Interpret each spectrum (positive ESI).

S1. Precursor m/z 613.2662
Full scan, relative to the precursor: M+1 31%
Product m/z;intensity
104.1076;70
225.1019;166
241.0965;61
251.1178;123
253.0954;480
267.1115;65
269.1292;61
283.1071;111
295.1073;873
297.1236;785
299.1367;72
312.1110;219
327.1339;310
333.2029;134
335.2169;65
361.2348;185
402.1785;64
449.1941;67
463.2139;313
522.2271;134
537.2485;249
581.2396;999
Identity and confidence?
C34H37N4O7+; most likely C34H36N4O7 as [M+H]+. No structure assigned. Likely class: Tetrapyrroles and derivatives. Elutes at 16.8 min. Collision energy 32.
Annotated peaks: m/z 581.2396 C33H33N4O6+ (loss of CH4O); m/z 537.2485 C32H33N4O4+ (loss of C2H4O3); m/z 522.2271 C33H32NO5+ (loss of CH5N3O2); m/z 463.2139 C29H27N4O2+ (loss of C5H10O5); m/z 327.1339 C18H19N2O4+; m/z 312.1110 C17H16N2O4+•; m/z 297.1236 C17H17N2O3+; m/z 295.1073 C17H15N2O3+; m/z 283.1071 C16H15N2O3+; m/z 269.1292 C16H17N2O2+; m/z 253.0954 C12H15NO5+•; m/z 251.1178 C16H15N2O+; m/z 241.0965 C14H13N2O2+; m/z 225.1019 C14H13N2O+; m/z 104.1076 C5H14NO+

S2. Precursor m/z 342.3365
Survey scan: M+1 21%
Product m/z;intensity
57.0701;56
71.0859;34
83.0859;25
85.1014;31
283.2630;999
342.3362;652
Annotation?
C21H44NO2+; most likely C21H44NO2 as [M]+. No structure assigned. Elutes at 16.8 min. Collision energy 32.
Chance of each structure for C21H44NO2 [M]+: hexadecanoylcholine, CCCCCCCCCCCCCCCC(=O)OCC[N+](C)(C)C 0.54; not listed 0.46
Annotated peaks: m/z 342.3362 C21H44NO2+ precursor; m/z 283.2630 C18H35O2+ (loss of C3H9N); m/z 57.0701 C4H9+

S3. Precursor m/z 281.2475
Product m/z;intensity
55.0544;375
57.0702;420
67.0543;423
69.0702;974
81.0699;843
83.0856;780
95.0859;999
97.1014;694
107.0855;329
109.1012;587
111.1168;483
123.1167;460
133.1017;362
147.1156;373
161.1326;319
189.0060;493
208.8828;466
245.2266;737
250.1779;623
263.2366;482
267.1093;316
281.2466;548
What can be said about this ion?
Composition C18H33O2+; not identified further. Likely class: Fatty Acyls. Elutes at 16.5 min. Collision energy 32.
Annotated peaks: m/z 281.2466 C18H33O2+ precursor; m/z 263.2366 C18H31O+ (loss of H2O); m/z 245.2266 C18H29+ (loss of 2 H2O); m/z 133.1017 C10H13+ (loss of C8H20O2); m/z 123.1167 C9H15+ (loss of C9H18O2); m/z 111.1168 C8H15+ (loss of C10H18O2); m/z 109.1012 C8H13+ (loss of C10H20O2); m/z 107.0855 C8H11+ (loss of C10H22O2); m/z 97.1014 C7H13+ (loss of C11H20O2); m/z 95.0859 C7H11+ (loss of C11H22O2); m/z 83.0856 C6H11+ (loss of C12H22O2); m/z 81.0699 C6H9+; m/z 69.0702 C5H9+; m/z 67.0543 C5H7+; m/z 57.0702 C4H9+; m/z 55.0544 C4H7+

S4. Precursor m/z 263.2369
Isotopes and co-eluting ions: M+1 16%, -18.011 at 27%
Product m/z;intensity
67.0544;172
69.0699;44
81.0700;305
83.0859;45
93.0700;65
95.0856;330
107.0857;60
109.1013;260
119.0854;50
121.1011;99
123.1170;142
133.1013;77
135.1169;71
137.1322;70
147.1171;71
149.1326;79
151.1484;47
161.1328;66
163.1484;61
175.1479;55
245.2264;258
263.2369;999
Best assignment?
Composition C18H31O+; not identified further. Elutes at 16.5 min. Collision energy 32.
Annotated peaks: m/z 263.2369 C18H31O+ precursor; m/z 245.2264 C18H29+ (loss of H2O); m/z 175.1479 C13H19+ (loss of C5H12O); m/z 163.1484 C12H19+ (loss of C6H12O); m/z 161.1328 C12H17+ (loss of C6H14O); m/z 151.1484 C11H19+ (loss of C7H12O); m/z 149.1326 C11H17+ (loss of C7H14O); m/z 147.1171 C11H15+ (loss of C7H16O); m/z 137.1322 C10H17+ (loss of C8H14O); m/z 135.1169 C10H15+ (loss of C8H16O); m/z 133.1013 C10H13+ (loss of C8H18O); m/z 123.1170 C9H15+ (loss of C9H16O); m/z 121.1011 C9H13+ (loss of C9H18O); m/z 119.0854 C9H11+ (loss of C9H20O); m/z 109.1013 C8H13+ (loss of C10H18O); m/z 107.0857 C8H11+ (loss of C10H20O); m/z 95.0856 C7H11+ (loss of C11H20O); m/z 93.0700 C7H9+ (loss of C11H22O); m/z 83.0859 C6H11+ (loss of C12H20O); m/z 81.0700 C6H9+ (loss of C12H22O); m/z 69.0699 C5H9+ (loss of C13H22O); m/z 67.0544 C5H7+ (loss of C13H24O)

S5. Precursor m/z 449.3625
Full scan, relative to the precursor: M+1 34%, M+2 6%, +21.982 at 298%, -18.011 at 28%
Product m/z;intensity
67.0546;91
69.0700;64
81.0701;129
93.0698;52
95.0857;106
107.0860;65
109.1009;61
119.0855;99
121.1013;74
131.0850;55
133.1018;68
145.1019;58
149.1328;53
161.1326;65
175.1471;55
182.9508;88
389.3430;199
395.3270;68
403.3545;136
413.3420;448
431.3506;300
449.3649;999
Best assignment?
Composition C28H49O4+; not identified further. Elutes at 16.8 min. Collision energy 32.
Annotated peaks: m/z 449.3649 C28H49O4+ precursor; m/z 413.3420 C28H45O2+ (loss of 2 H2O); m/z 389.3430 C26H45O2+ (loss of C2H4O2); m/z 161.1326 C12H17+; m/z 149.1328 C11H17+; m/z 145.1019 C11H13+; m/z 133.1018 C10H13+; m/z 131.0850 C10H11+; m/z 121.1013 C9H13+; m/z 119.0855 C9H11+; m/z 109.1009 C8H13+; m/z 107.0860 C8H11+; m/z 95.0857 C7H11+; m/z 93.0698 C7H9+; m/z 81.0701 C6H9+; m/z 69.0700 C5H9+; m/z 67.0546 C5H7+

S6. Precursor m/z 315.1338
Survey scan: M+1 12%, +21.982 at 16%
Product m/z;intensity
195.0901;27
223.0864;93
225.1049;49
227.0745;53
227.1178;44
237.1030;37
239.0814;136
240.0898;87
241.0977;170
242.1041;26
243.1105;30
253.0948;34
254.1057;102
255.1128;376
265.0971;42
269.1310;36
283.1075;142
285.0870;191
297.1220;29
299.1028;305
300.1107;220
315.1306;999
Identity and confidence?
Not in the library, but it fragments like 8,9-dimethoxy-2,4-dimethyl-5-oxo-6-hydropyridino[3,4-c]quinolinecarboxylic aci d (COc1cc2[nH]c(=O)c3c(C)nc(C)c(C(=O)O)c3c2cc1OC) offset by -13.9793 = +H2 -O. Ion C17H19N2O4+, neutral C17H18N2O4. The formula is firmer than the structure. Elutes at 16.8 min. Collision energy 32.
Annotated peaks: m/z 315.1306 C17H19N2O4+ precursor; m/z 300.1107 C16H16N2O4+•; m/z 299.1028 C16H15N2O4+ (loss of CH4); m/z 285.0870 C15H13N2O4+ (loss of C2H6); m/z 283.1075 C16H15N2O3+ (loss of CH4O); m/z 255.1128 C15H15N2O2+ (loss of C2H4O2); m/z 254.1057 C15H14N2O2+•; m/z 241.0977 C14H13N2O2+ (loss of C3H6O2); m/z 240.0898 C14H12N2O2+•; m/z 239.0814 C14H11N2O2+ (loss of C3H8O2); m/z 237.1030 C15H13N2O+ (loss of C2H6O3); m/z 227.1178 C14H15N2O+ (loss of C3H4O3); m/z 223.0864 C14H11N2O+ (loss of C3H8O3)

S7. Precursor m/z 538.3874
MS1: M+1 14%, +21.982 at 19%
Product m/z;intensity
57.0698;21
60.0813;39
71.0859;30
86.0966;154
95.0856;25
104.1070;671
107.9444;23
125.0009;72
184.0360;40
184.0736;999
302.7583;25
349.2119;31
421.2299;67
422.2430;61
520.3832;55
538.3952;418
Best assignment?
[M+H]+ of LPC 19:0, C27H56NO7P (rule-based lipid annotation). Elutes at 16.5 min. Collision energy 32.
Annotated peaks: m/z 184.0736 C5H15NO4P+; m/z 104.1070 C5H14NO+; m/z 86.0966 C5H12N+

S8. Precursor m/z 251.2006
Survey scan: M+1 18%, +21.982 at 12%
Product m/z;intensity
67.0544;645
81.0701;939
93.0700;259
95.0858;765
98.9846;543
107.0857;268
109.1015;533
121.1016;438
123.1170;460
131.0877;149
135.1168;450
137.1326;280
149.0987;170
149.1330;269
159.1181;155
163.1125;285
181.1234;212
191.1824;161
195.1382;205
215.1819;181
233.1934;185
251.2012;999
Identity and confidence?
Composition C16H27O2+; not identified further. Elutes at 16.7 min. Collision energy 32.
Annotated peaks: m/z 251.2012 C16H27O2+ precursor; m/z 195.1382 C12H19O2+ (loss of C4H8); m/z 181.1234 C11H17O2+ (loss of C5H10); m/z 163.1125 C11H15O+ (loss of C5H12O); m/z 149.1330 C11H17+ (loss of C5H10O2); m/z 137.1326 C10H17+ (loss of C6H10O2); m/z 135.1168 C10H15+ (loss of C6H12O2); m/z 123.1170 C9H15+ (loss of C7H12O2); m/z 121.1016 C9H13+ (loss of C7H14O2); m/z 109.1015 C8H13+ (loss of C8H14O2); m/z 107.0857 C8H11+ (loss of C8H16O2); m/z 95.0858 C7H11+ (loss of C9H16O2); m/z 93.0700 C7H9+ (loss of C9H18O2); m/z 81.0701 C6H9+ (loss of C10H18O2); m/z 67.0544 C5H7+ (loss of C11H20O2)

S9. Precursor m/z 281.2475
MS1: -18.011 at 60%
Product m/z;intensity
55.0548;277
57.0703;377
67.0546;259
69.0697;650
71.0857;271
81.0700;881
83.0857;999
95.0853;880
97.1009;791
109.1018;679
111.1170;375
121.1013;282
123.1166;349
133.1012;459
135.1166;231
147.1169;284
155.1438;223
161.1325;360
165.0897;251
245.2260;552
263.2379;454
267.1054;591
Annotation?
Composition C18H33O2+; not identified further. Likely class: Fatty Acyls. Elutes at 16.7 min. Collision energy 32.
Annotated peaks: m/z 263.2379 C18H31O+ (loss of H2O); m/z 245.2260 C18H29+ (loss of 2 H2O); m/z 155.1438 C10H19O+ (loss of C8H14O); m/z 147.1169 C11H15+ (loss of C7H18O2); m/z 135.1166 C10H15+ (loss of C8H18O2); m/z 133.1012 C10H13+ (loss of C8H20O2); m/z 123.1166 C9H15+ (loss of C9H18O2); m/z 121.1013 C9H13+ (loss of C9H20O2); m/z 111.1170 C8H15+ (loss of C10H18O2); m/z 109.1018 C8H13+ (loss of C10H20O2); m/z 97.1009 C7H13+ (loss of C11H20O2); m/z 95.0853 C7H11+ (loss of C11H22O2); m/z 83.0857 C6H11+ (loss of C12H22O2); m/z 81.0700 C6H9+; m/z 71.0857 C5H11+; m/z 69.0697 C5H9+; m/z 67.0546 C5H7+; m/z 57.0703 C4H9+; m/z 55.0548 C4H7+

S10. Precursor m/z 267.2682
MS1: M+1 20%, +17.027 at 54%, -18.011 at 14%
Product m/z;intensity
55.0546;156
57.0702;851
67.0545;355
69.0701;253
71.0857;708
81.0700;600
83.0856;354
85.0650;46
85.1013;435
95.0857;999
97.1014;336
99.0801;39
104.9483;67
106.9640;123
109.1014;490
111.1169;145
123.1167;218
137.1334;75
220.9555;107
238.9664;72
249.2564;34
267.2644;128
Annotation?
Composition C18H35O+; not identified further. Likely class: Fatty Acyls. Elutes at 16.6 min. Collision energy 32.
Annotated peaks: m/z 137.1334 C10H17+ (loss of C8H18O); m/z 123.1167 C9H15+ (loss of C9H20O); m/z 111.1169 C8H15+ (loss of C10H20O); m/z 109.1014 C8H13+ (loss of C10H22O); m/z 97.1014 C7H13+ (loss of C11H22O); m/z 95.0857 C7H11+ (loss of C11H24O); m/z 85.1013 C6H13+ (loss of C12H22O); m/z 85.0650 C5H9O+ (loss of C13H26); m/z 83.0856 C6H11+ (loss of C12H24O); m/z 81.0700 C6H9+ (loss of C12H26O); m/z 71.0857 C5H11+ (loss of C13H24O); m/z 69.0701 C5H9+ (loss of C13H26O); m/z 67.0545 C5H7+; m/z 57.0702 C4H9+; m/z 55.0546 C4H7+

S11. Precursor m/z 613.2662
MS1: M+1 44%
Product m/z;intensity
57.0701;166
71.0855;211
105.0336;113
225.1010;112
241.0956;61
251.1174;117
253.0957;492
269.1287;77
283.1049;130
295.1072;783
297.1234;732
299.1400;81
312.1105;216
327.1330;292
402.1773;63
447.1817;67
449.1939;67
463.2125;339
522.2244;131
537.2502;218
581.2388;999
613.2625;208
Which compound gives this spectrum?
C34H37N4O7+; most likely C34H36N4O7 as [M+H]+. No structure assigned. Likely class: Tetrapyrroles and derivatives. Elutes at 16.9 min. Collision energy 32.
Annotated peaks: m/z 613.2625 C34H37N4O7+ precursor; m/z 581.2388 C33H33N4O6+ (loss of CH4O); m/z 537.2502 C32H33N4O4+ (loss of C2H4O3); m/z 522.2244 C28H32N3O7+ (loss of C6H5N); m/z 312.1105 C17H16N2O4+•; m/z 299.1400 C17H19N2O3+; m/z 297.1234 C17H17N2O3+; m/z 295.1072 C17H15N2O3+; m/z 283.1049 C11H15N4O5+; m/z 269.1287 C16H17N2O2+; m/z 253.0957 C12H15NO5+•; m/z 251.1174 C16H15N2O+; m/z 105.0336 C7H5O+; m/z 71.0855 C5H11+; m/z 57.0701 C4H9+

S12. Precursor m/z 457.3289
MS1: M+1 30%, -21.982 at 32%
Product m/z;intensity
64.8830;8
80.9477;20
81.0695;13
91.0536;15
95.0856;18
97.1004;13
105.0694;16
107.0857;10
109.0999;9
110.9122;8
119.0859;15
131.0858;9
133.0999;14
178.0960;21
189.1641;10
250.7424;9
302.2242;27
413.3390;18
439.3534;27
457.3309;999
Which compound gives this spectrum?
Composition C27H46NaO4+; not identified further. This ion alone may not settle the call. Elutes at 16.5 min. Collision energy 32.
Annotated peaks: m/z 457.3309 C27H46NaO4+ precursor; m/z 413.3390 C26H46NaO2+ (loss of CO2); m/z 302.2242 C20H30O2+•; m/z 189.1641 C14H21+; m/z 131.0858 C10H11+; m/z 119.0859 C9H11+; m/z 107.0857 C8H11+; m/z 105.0694 C8H9+; m/z 97.1004 C7H13+; m/z 95.0856 C7H11+; m/z 91.0536 C7H7+; m/z 81.0695 C6H9+

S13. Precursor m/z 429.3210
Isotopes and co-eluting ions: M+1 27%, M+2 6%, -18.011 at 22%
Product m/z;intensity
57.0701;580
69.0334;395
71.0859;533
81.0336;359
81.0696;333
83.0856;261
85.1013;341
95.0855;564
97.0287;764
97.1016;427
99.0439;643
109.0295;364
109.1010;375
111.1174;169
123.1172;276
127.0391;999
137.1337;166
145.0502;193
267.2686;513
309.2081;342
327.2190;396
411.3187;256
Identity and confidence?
Composition C24H45O6+; not identified further. Elutes at 16.4 min. Collision energy 32.
Annotated peaks: m/z 267.2686 C18H35O+ (loss of C6H10O5); m/z 145.0502 C6H9O4+; m/z 127.0391 C6H7O3+; m/z 123.1172 C9H15+; m/z 111.1174 C8H15+; m/z 109.1010 C8H13+; m/z 109.0295 C6H5O2+; m/z 99.0439 C5H7O2+; m/z 97.1016 C7H13+; m/z 97.0287 C5H5O2+; m/z 95.0855 C7H11+; m/z 85.1013 C6H13+; m/z 83.0856 C6H11+; m/z 81.0696 C6H9+; m/z 81.0336 C5H5O+; m/z 71.0859 C5H11+; m/z 69.0334 C4H5O+; m/z 57.0701 C4H9+

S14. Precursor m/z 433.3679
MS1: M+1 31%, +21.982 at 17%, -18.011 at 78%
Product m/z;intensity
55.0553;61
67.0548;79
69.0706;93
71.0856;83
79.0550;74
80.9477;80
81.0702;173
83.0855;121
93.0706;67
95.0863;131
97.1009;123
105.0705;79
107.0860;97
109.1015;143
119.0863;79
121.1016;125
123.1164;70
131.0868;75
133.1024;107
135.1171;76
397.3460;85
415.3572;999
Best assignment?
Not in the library, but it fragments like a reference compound (C=C(C)C1CCC2(C)C(CCC3C4(C)CCC(C)(C)C(O)C4CCC32C)C1(C)CCC(=O)O) offset by -26.0157 = -C2H2. That gives C28H48O3 ([M+H]+). Reads as C2H2 fewer. The formula is firmer than the structure. Elutes at 16.6 min. Collision energy 32.
Annotated peaks: m/z 415.3572 C28H47O2+ (loss of H2O); m/z 397.3460 C28H45O+ (loss of 2 H2O); m/z 135.1171 C10H15+; m/z 123.1164 C9H15+; m/z 121.1016 C9H13+; m/z 119.0863 C9H11+; m/z 109.1015 C8H13+; m/z 107.0860 C8H11+; m/z 105.0705 C8H9+; m/z 97.1009 C7H13+; m/z 95.0863 C7H11+; m/z 93.0706 C7H9+; m/z 83.0855 C6H11+; m/z 81.0702 C6H9+; m/z 79.0550 C6H7+; m/z 69.0706 C5H9+; m/z 67.0548 C5H7+

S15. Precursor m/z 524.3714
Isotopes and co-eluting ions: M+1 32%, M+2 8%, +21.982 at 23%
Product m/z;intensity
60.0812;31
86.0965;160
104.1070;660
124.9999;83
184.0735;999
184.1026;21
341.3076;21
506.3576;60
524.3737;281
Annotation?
Level 3: LPC 18:0 | C26H54NO7P | [M+H]+. The spectrum gives chain length, not branching or attachment site. Elutes at 16.6 min. Collision energy 32.
Annotated peaks: m/z 524.3737 C26H55NO7P+ precursor; m/z 184.0735 C5H15NO4P+; m/z 124.9999 C2H6O4P+; m/z 104.1070 C5H14NO+; m/z 86.0965 C5H12N+

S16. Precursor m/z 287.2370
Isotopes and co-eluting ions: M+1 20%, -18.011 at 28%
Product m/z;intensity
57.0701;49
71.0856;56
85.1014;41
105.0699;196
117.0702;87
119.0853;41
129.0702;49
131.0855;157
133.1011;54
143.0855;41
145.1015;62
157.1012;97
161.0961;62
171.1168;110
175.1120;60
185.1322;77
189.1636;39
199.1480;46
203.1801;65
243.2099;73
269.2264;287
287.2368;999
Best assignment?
Composition C20H31O+; not identified further. Elutes at 16.9 min. Collision energy 32.
Annotated peaks: m/z 287.2368 C20H31O+ precursor; m/z 269.2264 C20H29+ (loss of H2O); m/z 203.1801 C15H23+ (loss of C5H8O); m/z 199.1480 C15H19+ (loss of C5H12O); m/z 189.1636 C14H21+ (loss of C6H10O); m/z 185.1322 C14H17+ (loss of C6H14O); m/z 175.1120 C12H15O+ (loss of C8H16); m/z 171.1168 C13H15+ (loss of C7H16O); m/z 161.0961 C11H13O+ (loss of C9H18); m/z 157.1012 C12H13+ (loss of C8H18O); m/z 145.1015 C11H13+ (loss of C9H18O); m/z 143.0855 C11H11+ (loss of C9H20O); m/z 133.1011 C10H13+ (loss of C10H18O); m/z 131.0855 C10H11+ (loss of C10H20O); m/z 129.0702 C10H9+ (loss of C10H22O); m/z 119.0853 C9H11+ (loss of C11H20O); m/z 117.0702 C9H9+ (loss of C11H22O); m/z 105.0699 C8H9+ (loss of C12H22O); m/z 85.1014 C6H13+; m/z 71.0856 C5H11+; m/z 57.0701 C4H9+

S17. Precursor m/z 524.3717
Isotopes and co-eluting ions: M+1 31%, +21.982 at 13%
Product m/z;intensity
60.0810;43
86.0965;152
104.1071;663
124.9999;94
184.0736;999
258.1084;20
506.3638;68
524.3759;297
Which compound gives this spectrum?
Lipid: LPC 18:0 (C26H54NO7P, [M+H]+). Branching and the place of the chain on the backbone are not determined. Elutes at 16.6 min. Collision energy 32.
Annotated peaks: m/z 524.3759 C26H55NO7P+ precursor; m/z 184.0736 C5H15NO4P+; m/z 124.9999 C2H6O4P+; m/z 104.1071 C5H14NO+; m/z 86.0965 C5H12N+; m/z 60.0810 C3H10N+

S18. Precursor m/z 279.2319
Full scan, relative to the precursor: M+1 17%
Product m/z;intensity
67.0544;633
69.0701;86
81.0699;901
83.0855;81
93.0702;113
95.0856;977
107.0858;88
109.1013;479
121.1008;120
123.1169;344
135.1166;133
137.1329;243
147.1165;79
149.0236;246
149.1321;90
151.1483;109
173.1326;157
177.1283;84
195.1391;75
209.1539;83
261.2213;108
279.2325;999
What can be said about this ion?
Composition C18H31O2+; not identified further. Likely class: Fatty Acyls. Elutes at 16.7 min. Collision energy 32.
Annotated peaks: m/z 279.2325 C18H31O2+ precursor; m/z 261.2213 C18H29O+ (loss of H2O); m/z 209.1539 C13H21O2+ (loss of C5H10); m/z 195.1391 C12H19O2+ (loss of C6H12); m/z 177.1283 C12H17O+ (loss of C6H14O); m/z 151.1483 C11H19+ (loss of C7H12O2); m/z 149.1321 C11H17+ (loss of C7H14O2); m/z 147.1165 C11H15+ (loss of C7H16O2); m/z 137.1329 C10H17+ (loss of C8H14O2); m/z 135.1166 C10H15+ (loss of C8H16O2); m/z 123.1169 C9H15+ (loss of C9H16O2); m/z 121.1008 C9H13+ (loss of C9H18O2); m/z 109.1013 C8H13+ (loss of C10H18O2); m/z 107.0858 C8H11+ (loss of C10H20O2); m/z 95.0856 C7H11+ (loss of C11H20O2); m/z 93.0702 C7H9+ (loss of C11H22O2); m/z 83.0855 C6H11+ (loss of C12H20O2); m/z 81.0699 C6H9+ (loss of C12H22O2); m/z 69.0701 C5H9+; m/z 67.0544 C5H7+

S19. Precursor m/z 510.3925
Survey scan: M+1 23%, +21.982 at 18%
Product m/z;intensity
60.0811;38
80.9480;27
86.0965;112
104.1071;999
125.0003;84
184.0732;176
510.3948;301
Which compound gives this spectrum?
Lipid LPC O-18:0 (C26H56NO6P, [M+H]+), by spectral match. (ether lysophosphatidylcholine). Elutes at 16.6 min. Collision energy 32.
Annotated peaks: m/z 510.3948 C26H57NO6P+ precursor; m/z 184.0732 C5H15NO4P+; m/z 125.0003 C2H6O4P+; m/z 104.1071 C5H14NO+; m/z 86.0965 C5H12N+; m/z 60.0811 C3H10N+

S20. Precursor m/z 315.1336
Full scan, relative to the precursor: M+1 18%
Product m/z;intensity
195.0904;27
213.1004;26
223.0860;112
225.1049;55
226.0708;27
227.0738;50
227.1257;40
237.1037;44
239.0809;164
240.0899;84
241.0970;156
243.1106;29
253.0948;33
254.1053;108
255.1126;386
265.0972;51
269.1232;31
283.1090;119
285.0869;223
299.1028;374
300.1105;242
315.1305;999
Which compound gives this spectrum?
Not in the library, but it fragments like 8,9-dimethoxy-2,4-dimethyl-5-oxo-6-hydropyridino[3,4-c]quinolinecarboxylic aci d (COc1cc2[nH]c(=O)c3c(C)nc(C)c(C(=O)O)c3c2cc1OC) offset by -13.9793 = +H2 -O. So [M+H]+ of C17H18N2O4. Treat the relationship as a lead only. Elutes at 16.9 min. Collision energy 32.
Annotated peaks: m/z 315.1305 C17H19N2O4+ precursor; m/z 300.1105 C16H16N2O4+•; m/z 299.1028 C16H15N2O4+ (loss of CH4); m/z 285.0869 C15H13N2O4+ (loss of C2H6); m/z 283.1090 C16H15N2O3+ (loss of CH4O); m/z 255.1126 C15H15N2O2+ (loss of C2H4O2); m/z 254.1053 C15H14N2O2+•; m/z 241.0970 C14H13N2O2+ (loss of C3H6O2); m/z 240.0899 C14H12N2O2+•; m/z 239.0809 C14H11N2O2+ (loss of C3H8O2); m/z 223.0860 C14H11N2O+ (loss of C3H8O3)

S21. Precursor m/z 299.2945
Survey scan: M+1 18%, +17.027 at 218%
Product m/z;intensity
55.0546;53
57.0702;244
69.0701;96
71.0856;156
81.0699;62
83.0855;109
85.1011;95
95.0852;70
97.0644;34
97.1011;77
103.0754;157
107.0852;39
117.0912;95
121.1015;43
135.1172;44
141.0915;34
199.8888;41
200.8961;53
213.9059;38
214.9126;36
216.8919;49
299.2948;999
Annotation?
C19H39O2+; most likely C19H38O2 as [M+H]+. No structure assigned. Elutes at 16.6 min. Collision energy 32.
Annotated peaks: m/z 299.2948 C19H39O2+ precursor; m/z 135.1172 C10H15+ (loss of C9H24O2); m/z 121.1015 C9H13+ (loss of C10H26O2); m/z 117.0912 C6H13O2+ (loss of C13H26); m/z 107.0852 C8H11+ (loss of C11H28O2); m/z 103.0754 C5H11O2+ (loss of C14H28); m/z 97.1011 C7H13+; m/z 97.0644 C6H9O+; m/z 95.0852 C7H11+; m/z 85.1011 C6H13+; m/z 83.0855 C6H11+; m/z 81.0699 C6H9+; m/z 71.0856 C5H11+; m/z 69.0701 C5H9+; m/z 57.0702 C4H9+; m/z 55.0546 C4H7+

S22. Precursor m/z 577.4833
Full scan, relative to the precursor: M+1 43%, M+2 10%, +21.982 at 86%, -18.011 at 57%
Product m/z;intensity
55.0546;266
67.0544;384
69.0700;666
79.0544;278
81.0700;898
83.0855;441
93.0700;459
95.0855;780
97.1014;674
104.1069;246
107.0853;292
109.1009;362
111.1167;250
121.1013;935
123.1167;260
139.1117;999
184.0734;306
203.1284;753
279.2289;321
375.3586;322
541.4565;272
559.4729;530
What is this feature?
Best formula C36H64O5 as [M+H]+; not identified further. Elutes at 16.8 min. Collision energy 32.
Annotated peaks: m/z 559.4729 C36H63O4+ (loss of H2O); m/z 203.1284 C10H19O4+; m/z 184.0734 C9H12O4+•; m/z 139.1117 C9H15O+; m/z 123.1167 C9H15+; m/z 121.1013 C9H13+; m/z 111.1167 C8H15+; m/z 109.1009 C8H13+; m/z 107.0853 C8H11+; m/z 97.1014 C7H13+; m/z 95.0855 C7H11+; m/z 93.0700 C7H9+; m/z 83.0855 C6H11+; m/z 81.0700 C6H9+; m/z 79.0544 C6H7+; m/z 69.0700 C5H9+; m/z 67.0544 C5H7+; m/z 55.0546 C4H7+

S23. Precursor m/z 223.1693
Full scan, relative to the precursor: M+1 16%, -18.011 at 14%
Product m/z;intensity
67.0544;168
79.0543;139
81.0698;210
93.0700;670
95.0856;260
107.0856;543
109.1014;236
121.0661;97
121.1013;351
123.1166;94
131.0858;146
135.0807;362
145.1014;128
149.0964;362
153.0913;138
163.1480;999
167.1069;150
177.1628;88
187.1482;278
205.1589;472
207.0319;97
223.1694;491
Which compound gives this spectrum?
Composition C14H23O2+; not identified further. Elutes at 16.6 min. Collision energy 32.
Annotated peaks: m/z 223.1694 C14H23O2+ precursor; m/z 205.1589 C14H21O+ (loss of H2O); m/z 187.1482 C14H19+ (loss of 2 H2O); m/z 167.1069 C10H15O2+ (loss of C4H8); m/z 163.1480 C12H19+ (loss of C2H4O2); m/z 153.0913 C9H13O2+ (loss of C5H10); m/z 149.0964 C10H13O+ (loss of C4H10O); m/z 145.1014 C11H13+ (loss of C3H10O2); m/z 135.0807 C9H11O+ (loss of C5H12O); m/z 123.1166 C9H15+ (loss of C5H8O2); m/z 121.1013 C9H13+ (loss of C5H10O2); m/z 109.1014 C8H13+ (loss of C6H10O2); m/z 107.0856 C8H11+ (loss of C6H12O2); m/z 95.0856 C7H11+ (loss of C7H12O2); m/z 93.0700 C7H9+ (loss of C7H14O2); m/z 81.0698 C6H9+ (loss of C8H14O2); m/z 79.0543 C6H7+ (loss of C8H16O2); m/z 67.0544 C5H7+ (loss of C9H16O2)

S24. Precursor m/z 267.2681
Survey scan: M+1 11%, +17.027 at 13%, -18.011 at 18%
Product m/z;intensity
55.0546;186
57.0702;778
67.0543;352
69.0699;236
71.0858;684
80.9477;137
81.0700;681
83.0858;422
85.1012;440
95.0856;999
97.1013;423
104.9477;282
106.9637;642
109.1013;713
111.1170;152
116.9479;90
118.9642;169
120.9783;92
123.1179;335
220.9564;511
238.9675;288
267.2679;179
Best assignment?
Composition C18H35O+; not identified further. Elutes at 16.7 min. Collision energy 32.
Annotated peaks: m/z 267.2679 C18H35O+ precursor; m/z 123.1179 C9H15+ (loss of C9H20O); m/z 111.1170 C8H15+ (loss of C10H20O); m/z 109.1013 C8H13+ (loss of C10H22O); m/z 97.1013 C7H13+ (loss of C11H22O); m/z 95.0856 C7H11+ (loss of C11H24O); m/z 85.1012 C6H13+ (loss of C12H22O); m/z 83.0858 C6H11+ (loss of C12H24O); m/z 81.0700 C6H9+ (loss of C12H26O); m/z 71.0858 C5H11+ (loss of C13H24O); m/z 69.0699 C5H9+ (loss of C13H26O); m/z 67.0543 C5H7+; m/z 57.0702 C4H9+; m/z 55.0546 C4H7+

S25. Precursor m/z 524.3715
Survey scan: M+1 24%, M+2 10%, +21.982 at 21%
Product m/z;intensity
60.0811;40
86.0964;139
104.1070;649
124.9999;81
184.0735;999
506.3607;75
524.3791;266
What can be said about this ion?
[M+H]+ of LPC 18:0, C26H54NO7P (rule-based lipid annotation). The spectrum gives chain length, not branching or attachment site. Elutes at 16.5 min. Collision energy 32.
Annotated peaks: m/z 506.3607 C26H53NO6P+ (loss of H2O); m/z 184.0735 C5H15NO4P+; m/z 124.9999 C2H6O4P+; m/z 104.1070 C5H14NO+; m/z 86.0964 C5H12N+

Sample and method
Sample origin: Homo sapiens
MS platform: Thermo Q Exactive HF-X Orbitrap
Run type: standard
Material: NIST SRM 1950 blood plasma
Run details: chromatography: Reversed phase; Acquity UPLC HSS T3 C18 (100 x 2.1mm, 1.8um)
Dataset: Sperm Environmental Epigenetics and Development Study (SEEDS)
